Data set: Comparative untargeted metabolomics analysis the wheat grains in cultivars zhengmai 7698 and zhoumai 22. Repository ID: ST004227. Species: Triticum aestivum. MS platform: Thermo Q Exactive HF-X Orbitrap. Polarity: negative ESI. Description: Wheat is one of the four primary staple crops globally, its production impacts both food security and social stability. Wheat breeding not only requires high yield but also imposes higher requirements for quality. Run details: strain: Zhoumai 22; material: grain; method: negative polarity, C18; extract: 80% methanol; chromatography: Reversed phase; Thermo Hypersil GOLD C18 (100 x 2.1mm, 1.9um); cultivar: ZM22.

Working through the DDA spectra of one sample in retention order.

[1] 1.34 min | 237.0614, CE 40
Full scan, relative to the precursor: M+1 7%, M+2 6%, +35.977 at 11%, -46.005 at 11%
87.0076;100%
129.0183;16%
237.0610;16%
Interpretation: Fragment formulas: 129.0183 C5H5O4-, 87.0076 C3H3O3-. The ion is C8H13O8-. (p = 1.00)

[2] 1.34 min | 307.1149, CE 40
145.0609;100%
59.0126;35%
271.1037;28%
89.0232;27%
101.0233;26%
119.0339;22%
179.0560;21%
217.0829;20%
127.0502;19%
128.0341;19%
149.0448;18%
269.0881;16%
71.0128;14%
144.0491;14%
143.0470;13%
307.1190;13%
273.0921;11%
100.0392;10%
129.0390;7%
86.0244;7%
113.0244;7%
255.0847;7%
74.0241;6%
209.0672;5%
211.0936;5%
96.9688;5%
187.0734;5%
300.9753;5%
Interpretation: Fragment formulas: 145.0609 C5H9N2O3-, 89.0232 C3H5O3-, 59.0126 C2H3O2-. Ion C11H19N2O8-, likely [M-H]- of C11H20N2O8; structure open. (p = 0.91)

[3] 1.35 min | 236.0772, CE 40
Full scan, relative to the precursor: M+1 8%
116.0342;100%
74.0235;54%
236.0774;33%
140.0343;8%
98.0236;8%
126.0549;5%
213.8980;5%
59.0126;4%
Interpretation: Fragment formulas: 140.0343 C6H6NO3-, 116.0342 C4H6NO3-, 98.0236 C4H4NO2-, 74.0235 C2H4NO2-. Ion C8H14NO7-, likely [M-H]- of C8H15NO7; structure open. Class: Carboxylic acids and derivatives. (p = 0.99).
Ranked candidates for C8H15NO7 [M-H]-: N-acetyl-glucosaminic acid, CC(=O)NC(C(=O)O)C(O)C(O)C(O)CO: 0.37; NC(C(=O)O)C1OC(CO)C(O)C(O)C1O: 0.07; O=C(O)CNC1OC(CO)C(O)C(O)C1O: 0.07; other: 0.49

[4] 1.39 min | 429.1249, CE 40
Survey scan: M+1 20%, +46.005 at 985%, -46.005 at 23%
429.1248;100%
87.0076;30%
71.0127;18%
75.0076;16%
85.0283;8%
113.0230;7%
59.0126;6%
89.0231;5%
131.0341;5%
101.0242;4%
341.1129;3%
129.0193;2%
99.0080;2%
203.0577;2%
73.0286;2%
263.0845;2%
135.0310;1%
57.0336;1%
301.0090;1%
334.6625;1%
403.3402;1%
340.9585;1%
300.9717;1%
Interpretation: Fragments: 87.0076 C3H3O3-, 85.0283 C4H5O2-, 75.0076 C2H3O3-, 71.0127 C3H3O2-. The ion is C15H25O14-. (p = 0.96)

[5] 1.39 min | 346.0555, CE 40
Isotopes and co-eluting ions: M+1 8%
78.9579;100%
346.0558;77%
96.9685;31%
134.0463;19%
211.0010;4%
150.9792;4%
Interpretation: Characteristic ions: 134.0463 deprotonated adenine, 96.9685 dihydrogen phosphate, 78.9579 metaphosphate. Level 2: adenosine 5'-monophosphate | C10H14N5O7P | [M-H]- | Nc1ncnc2c1ncn2C1OC(COP(=O)(O)O)C(O)C1O The spectrum does not separate it from 3'-AMP (Nc1ncnc2c1ncn2C1OC(CO)C(OP(=O)(O)O)C1O). Class: Purine nucleotides.

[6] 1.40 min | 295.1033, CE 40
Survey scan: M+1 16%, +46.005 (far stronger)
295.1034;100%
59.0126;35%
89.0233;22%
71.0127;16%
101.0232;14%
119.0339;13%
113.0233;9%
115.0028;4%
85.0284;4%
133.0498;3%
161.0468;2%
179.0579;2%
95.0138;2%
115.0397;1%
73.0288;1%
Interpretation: Fragment formulas: 89.0233 C3H5O3-, 71.0127 C3H3O2-, 59.0126 C2H3O2-. Ion C11H19O9-, likely [M-H]- of C11H20O9; structure open. (p = 0.99)

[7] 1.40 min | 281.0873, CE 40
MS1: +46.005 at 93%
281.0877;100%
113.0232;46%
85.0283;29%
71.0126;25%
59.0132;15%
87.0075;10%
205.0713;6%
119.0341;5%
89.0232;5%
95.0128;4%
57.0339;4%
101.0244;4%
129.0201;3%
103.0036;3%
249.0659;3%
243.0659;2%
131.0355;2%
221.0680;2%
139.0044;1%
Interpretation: Main product ions: 113.0232 C5H5O3-, 85.0283 C4H5O2-, 71.0126 C3H3O2-, 59.0132 C2H3O2-. Ion C10H17O9-, likely [M-H]- of C10H18O9; structure open. (p = 0.99)

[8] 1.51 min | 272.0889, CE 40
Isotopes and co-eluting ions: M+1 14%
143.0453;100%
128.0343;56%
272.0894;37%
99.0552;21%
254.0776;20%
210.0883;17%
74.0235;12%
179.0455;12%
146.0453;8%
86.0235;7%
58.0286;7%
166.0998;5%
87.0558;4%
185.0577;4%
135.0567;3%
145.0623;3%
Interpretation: Peaks explained: 143.0453 C5H7N2O3-, 128.0343 C5H6NO3-. The ion is C10H14N3O6-. Class: Carboxylic acids and derivatives. (p = 1.00)

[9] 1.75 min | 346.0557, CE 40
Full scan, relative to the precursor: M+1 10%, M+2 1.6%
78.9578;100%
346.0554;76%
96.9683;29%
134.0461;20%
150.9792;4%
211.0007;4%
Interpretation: Peaks explained: 96.9683 H2O4P-, 78.9578 O3P-. The ion is C10H13N5O7P-. Class: Purine nucleotides. (p = 1.00)

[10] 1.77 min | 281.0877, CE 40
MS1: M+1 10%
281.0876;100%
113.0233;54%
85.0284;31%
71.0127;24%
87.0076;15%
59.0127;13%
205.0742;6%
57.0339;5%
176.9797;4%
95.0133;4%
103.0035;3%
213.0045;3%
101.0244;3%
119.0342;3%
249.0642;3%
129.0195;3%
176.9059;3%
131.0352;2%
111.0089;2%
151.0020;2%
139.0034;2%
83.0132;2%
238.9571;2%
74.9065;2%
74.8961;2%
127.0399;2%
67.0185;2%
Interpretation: Main product ions: 113.0233 C5H5O3-, 87.0076 C3H3O3-, 85.0284 C4H5O2-, 71.0127 C3H3O2-. Ion C10H17O9-, likely [M-H]- of C10H18O9; structure open. (p = 0.98)

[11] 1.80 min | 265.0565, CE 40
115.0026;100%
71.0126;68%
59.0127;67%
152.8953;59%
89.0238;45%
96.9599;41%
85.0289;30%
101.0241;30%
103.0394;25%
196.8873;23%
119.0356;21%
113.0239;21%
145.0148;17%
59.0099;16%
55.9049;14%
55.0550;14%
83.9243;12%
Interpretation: The ion is C9H13O9-. Class: Carboxylic acids and derivatives. This ion alone may not settle the call. (p = 0.92)

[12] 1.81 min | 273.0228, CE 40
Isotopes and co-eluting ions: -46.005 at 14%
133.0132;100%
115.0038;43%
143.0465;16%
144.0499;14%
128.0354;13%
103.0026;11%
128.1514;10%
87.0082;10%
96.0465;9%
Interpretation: The ion is C8H10NaO9-. Class: Carboxylic acids and derivatives. This ion alone may not settle the call. (p = 0.94)

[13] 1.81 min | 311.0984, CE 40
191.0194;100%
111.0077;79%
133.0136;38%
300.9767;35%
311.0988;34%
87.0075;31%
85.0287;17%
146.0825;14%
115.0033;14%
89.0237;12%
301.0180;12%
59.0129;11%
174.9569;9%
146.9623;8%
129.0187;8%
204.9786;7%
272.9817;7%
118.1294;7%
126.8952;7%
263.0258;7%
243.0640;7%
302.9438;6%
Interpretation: The ion is C11H19O10-. (p = 0.96)

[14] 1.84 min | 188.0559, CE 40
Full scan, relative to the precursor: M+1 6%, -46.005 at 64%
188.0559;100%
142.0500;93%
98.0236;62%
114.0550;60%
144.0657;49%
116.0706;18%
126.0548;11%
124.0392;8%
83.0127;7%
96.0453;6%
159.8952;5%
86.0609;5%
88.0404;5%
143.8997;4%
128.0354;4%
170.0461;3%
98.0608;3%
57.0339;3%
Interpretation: Fragment formulas: 142.0500 C6H8NO3-, 98.0236 C4H4NO2-. The ion is C7H10NO5-. (p = 0.99)

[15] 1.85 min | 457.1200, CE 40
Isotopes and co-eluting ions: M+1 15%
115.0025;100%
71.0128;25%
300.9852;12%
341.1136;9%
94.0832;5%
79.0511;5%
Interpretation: Ion C16H25O15-, likely [M-H]- of C16H26O15; structure open. (p = 0.97).
Ranked candidates for C16H26O15 [M-H]-: O=C(O)CC(O)C(=O)OCC1OC(OC2(CO)OC(CO)C(O)C2O)C(O)C(O)C1O (in silico): 0.07; O=C(O)CC(OCC1OC(OC2(CO)OC(CO)C(O)C2O)C(O)C(O)C1O)C(=O)O (in silico): 0.06; O=C(O)CC(O)C(=O)OCC1(OC2OC(CO)C(O)C(O)C2O)OC(CO)C(O)C1O: 0.06; other: 0.81

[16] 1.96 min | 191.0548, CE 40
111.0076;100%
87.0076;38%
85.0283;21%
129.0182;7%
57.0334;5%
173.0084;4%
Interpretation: Assigned ions: 111.0076 C5H3O3-, 87.0076 C3H3O3-. The ion is C7H11O6-. (p = 0.91)

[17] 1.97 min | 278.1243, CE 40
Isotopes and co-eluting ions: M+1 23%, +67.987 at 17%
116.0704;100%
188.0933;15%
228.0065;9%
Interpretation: The ion is C11H20NO7-. (p = 0.93).
Ranked candidates for C11H21NO7 [M-H]-: CC(C)C(NCC(=O)C(O)C(O)C(O)CO)C(=O)O: 0.37; Fructosyl valine, CC(C)C(NC1(CO)OC(CO)C(O)C1O)C(=O)O: 0.07; N-(1-Deoxy-1-fructosyl)valine, CC(C)C(NCC1(O)OC(CO)C(O)C1O)C(=O)O: 0.07; other: 0.49

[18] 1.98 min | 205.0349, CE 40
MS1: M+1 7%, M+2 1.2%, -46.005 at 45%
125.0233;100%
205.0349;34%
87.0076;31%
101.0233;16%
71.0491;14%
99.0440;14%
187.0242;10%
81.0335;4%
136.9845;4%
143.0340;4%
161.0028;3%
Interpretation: Assigned ions: 125.0233 C6H5O3-, 87.0076 C3H3O3-. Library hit: 2-methylcitrate; C7H10O7; [M-H]-; CC(C(=O)O)C(O)(CC(=O)O)C(=O)O. (Carboxylic acids and derivatives)

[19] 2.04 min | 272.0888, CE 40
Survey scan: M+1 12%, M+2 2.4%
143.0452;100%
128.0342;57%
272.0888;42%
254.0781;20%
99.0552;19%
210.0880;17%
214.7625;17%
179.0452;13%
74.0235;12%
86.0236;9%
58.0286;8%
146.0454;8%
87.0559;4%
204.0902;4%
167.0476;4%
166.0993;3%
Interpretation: Peaks explained: 210.0880 C9H12N3O3-, 143.0452 C5H7N2O3-, 128.0342 C5H6NO3-, 99.0552 C4H7N2O-. The ion is C10H14N3O6-. Class: Carboxylic acids and derivatives. (p = 1.00)

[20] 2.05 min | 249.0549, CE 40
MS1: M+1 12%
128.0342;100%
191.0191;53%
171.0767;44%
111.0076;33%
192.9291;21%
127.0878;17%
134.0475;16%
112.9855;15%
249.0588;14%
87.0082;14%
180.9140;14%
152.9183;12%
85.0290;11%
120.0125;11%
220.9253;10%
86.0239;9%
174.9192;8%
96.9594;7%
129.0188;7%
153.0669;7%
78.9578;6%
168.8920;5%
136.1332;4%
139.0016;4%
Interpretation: Main product ions: 171.0767 C7H11N2O3-, 128.0342 C5H6NO3-. Ion C8H13N2O5S-, likely [M-H]- of C8H14N2O5S; structure open. Class: Carboxylic acids and derivatives. (p = 0.99).
Ranked candidates for C8H14N2O5S [M-H]-: gamma-Glutamylcysteine, NC(CCC(=O)NC(CS)C(=O)O)C(=O)O: 0.24; other: 0.76

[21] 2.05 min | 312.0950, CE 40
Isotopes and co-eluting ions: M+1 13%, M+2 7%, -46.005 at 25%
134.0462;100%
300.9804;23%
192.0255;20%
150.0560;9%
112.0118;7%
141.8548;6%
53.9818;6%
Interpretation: Assigned ions: 192.0255 C4H6N3O6-, 150.0560 C8H8NO2-, 134.0462 C5H4N5-. The ion is C11H14N5O6-. (p = 1.00)

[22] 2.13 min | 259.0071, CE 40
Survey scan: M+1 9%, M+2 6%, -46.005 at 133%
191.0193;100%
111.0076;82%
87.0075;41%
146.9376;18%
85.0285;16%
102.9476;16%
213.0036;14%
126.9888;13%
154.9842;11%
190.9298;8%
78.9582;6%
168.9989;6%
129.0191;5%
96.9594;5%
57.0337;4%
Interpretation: The ion is C7H8NaO9-. Class: Carboxylic acids and derivatives. This ion alone may not settle the call. (p = 0.95)
